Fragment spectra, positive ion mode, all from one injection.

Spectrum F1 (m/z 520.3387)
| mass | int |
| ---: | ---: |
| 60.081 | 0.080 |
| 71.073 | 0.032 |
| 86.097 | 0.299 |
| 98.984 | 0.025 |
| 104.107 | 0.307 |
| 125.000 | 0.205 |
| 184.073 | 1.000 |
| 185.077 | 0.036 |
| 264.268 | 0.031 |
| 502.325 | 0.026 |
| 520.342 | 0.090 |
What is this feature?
LPC 18:2, C26H50NO7P, [M+H]+; lysophosphatidylcholine by its class-specific fragments. Eluted at 384 s. Energy setting: 40.

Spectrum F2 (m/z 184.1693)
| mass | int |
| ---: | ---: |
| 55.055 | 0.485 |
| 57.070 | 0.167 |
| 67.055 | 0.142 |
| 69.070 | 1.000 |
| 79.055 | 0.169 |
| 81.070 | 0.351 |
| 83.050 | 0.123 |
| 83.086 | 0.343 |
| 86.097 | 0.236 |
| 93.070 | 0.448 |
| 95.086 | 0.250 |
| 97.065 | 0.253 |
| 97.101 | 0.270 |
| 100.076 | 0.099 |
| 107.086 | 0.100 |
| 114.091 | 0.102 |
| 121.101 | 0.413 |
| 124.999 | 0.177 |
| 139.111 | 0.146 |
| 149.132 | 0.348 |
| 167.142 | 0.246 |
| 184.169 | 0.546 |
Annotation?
Composition C11H22NO+; not identified further. Confidence 0.99. Eluted at 384 s. Energy setting: 40.

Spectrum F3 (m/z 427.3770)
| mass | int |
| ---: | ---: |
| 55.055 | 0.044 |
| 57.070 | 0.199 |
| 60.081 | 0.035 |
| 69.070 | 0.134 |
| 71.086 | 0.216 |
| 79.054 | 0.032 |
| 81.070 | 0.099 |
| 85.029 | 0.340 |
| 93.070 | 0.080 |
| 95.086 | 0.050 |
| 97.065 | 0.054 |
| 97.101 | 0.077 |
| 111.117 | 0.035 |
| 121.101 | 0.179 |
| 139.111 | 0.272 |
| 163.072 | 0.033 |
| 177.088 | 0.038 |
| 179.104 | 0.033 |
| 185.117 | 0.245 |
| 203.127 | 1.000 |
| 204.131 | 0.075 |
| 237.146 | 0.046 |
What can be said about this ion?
C26H51O4+; most likely C26H50O4 as [M+H]+. No structure assigned. Class: Fatty Acyls. Confidence 0.99. Eluted at 384 s. Energy setting: 40.
Ranked candidates for C26H50O4 [M+H]+: bis (2ethylhexyl) sebacate, CCCCC(CC)COC(=O)CCCCCCCCC(=O)OCC(CC)CCCC: 11%; Dioctyl sebacate, CCCCCCCCOC(=O)CCCCCCCCC(=O)OCCCCCCCC: 8%; not listed: 81%

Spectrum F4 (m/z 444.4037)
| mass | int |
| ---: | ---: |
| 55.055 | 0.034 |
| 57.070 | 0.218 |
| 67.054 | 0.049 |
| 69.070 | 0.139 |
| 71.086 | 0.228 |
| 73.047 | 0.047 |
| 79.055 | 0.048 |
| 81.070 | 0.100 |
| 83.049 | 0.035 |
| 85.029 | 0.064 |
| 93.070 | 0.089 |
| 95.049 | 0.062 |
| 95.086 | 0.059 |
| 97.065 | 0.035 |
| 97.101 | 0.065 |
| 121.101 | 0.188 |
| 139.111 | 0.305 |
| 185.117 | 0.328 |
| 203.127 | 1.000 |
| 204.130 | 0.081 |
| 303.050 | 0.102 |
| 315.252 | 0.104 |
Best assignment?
C26H54NO4+; most likely C26H50O4 as [M+NH4]+. No structure assigned. Class: Fatty Acyls. Confidence 0.91. Eluted at 385 s. Energy setting: 40.
Ranked candidates for C26H50O4 [M+NH4]+: bis (2ethylhexyl) sebacate, CCCCC(CC)COC(=O)CCCCCCCCC(=O)OCC(CC)CCCC: 22%; Dioctyl sebacate, CCCCCCCCOC(=O)CCCCCCCCC(=O)OCCCCCCCC: 8%; not listed: 70%

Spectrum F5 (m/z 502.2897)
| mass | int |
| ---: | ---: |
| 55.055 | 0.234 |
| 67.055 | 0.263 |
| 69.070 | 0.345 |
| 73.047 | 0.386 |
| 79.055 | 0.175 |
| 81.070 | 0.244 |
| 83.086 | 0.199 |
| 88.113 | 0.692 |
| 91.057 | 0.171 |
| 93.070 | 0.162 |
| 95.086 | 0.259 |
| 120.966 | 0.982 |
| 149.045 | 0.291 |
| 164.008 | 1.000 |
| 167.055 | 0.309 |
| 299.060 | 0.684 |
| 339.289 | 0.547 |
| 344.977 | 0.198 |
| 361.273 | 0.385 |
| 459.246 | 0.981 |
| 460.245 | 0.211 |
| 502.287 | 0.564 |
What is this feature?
Level 3: LPE 20:4 | C25H44NO7P | [M+H]+. Eluted at 385 s. Energy setting: 40.

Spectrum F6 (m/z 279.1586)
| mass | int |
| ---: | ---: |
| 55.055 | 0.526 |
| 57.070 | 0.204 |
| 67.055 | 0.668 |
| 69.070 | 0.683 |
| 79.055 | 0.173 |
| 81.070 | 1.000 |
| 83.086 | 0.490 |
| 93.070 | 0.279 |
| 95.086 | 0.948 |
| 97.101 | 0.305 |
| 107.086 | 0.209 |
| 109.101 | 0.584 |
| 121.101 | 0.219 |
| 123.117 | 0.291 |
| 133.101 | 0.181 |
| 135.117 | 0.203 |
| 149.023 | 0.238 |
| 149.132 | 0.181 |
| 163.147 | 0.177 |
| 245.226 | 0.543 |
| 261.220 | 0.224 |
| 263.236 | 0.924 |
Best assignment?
C16H23O4+; most likely C16H22O4 as [M+H]+. No structure assigned. Class: Benzene and substituted derivatives. Confidence 0.98. Eluted at 385 s. Energy setting: 40.
Ranked candidates for C16H22O4 [M+H]+: Dibutyl phthalate, CCCCOC(=O)c1ccccc1C(=O)OCCCC: 30%; Diisobutyl phthalate, CC(C)COC(=O)c1ccccc1C(=O)OCC(C)C: 11%; not listed: 59%

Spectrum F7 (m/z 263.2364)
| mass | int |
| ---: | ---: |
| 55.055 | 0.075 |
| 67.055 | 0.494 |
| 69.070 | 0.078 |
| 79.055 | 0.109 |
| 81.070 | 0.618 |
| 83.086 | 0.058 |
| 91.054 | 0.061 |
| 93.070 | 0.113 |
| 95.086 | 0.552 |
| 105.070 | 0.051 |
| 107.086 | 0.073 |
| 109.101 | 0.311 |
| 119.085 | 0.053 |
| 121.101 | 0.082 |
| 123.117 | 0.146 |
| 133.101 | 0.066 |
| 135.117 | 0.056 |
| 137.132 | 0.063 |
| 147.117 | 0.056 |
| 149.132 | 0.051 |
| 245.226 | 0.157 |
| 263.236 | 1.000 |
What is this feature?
Composition C18H31O+; not identified further. Confidence 1.00. Eluted at 385 s. Energy setting: 40.

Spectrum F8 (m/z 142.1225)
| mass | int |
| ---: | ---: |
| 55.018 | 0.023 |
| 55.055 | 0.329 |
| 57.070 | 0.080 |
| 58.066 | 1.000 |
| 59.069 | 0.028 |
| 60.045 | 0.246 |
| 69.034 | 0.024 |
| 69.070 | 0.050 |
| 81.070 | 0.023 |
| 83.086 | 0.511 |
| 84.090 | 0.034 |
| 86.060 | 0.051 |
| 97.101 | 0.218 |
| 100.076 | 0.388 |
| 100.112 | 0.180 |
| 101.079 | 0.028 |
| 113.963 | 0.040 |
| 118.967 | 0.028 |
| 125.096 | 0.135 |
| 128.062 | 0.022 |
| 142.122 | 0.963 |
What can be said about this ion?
Composition C8H16NO+; not identified further. Confidence 0.99. Eluted at 386 s. Energy setting: 40.

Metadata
Source: Homo sapiens
MS platform: Thermo Q Exactive HF-X Orbitrap
Sample: genotype: ESRP1 knockdown (shRNA); method: positive ion mode; strain: SNU-668 Erastin-resistant; material: gastric cancer cells; chromatography: Reversed phase; ACQUITY UPLC HSS T3 (100 x 2.1 mm, 1.8 µm); sample source: siESRP1_1
Study: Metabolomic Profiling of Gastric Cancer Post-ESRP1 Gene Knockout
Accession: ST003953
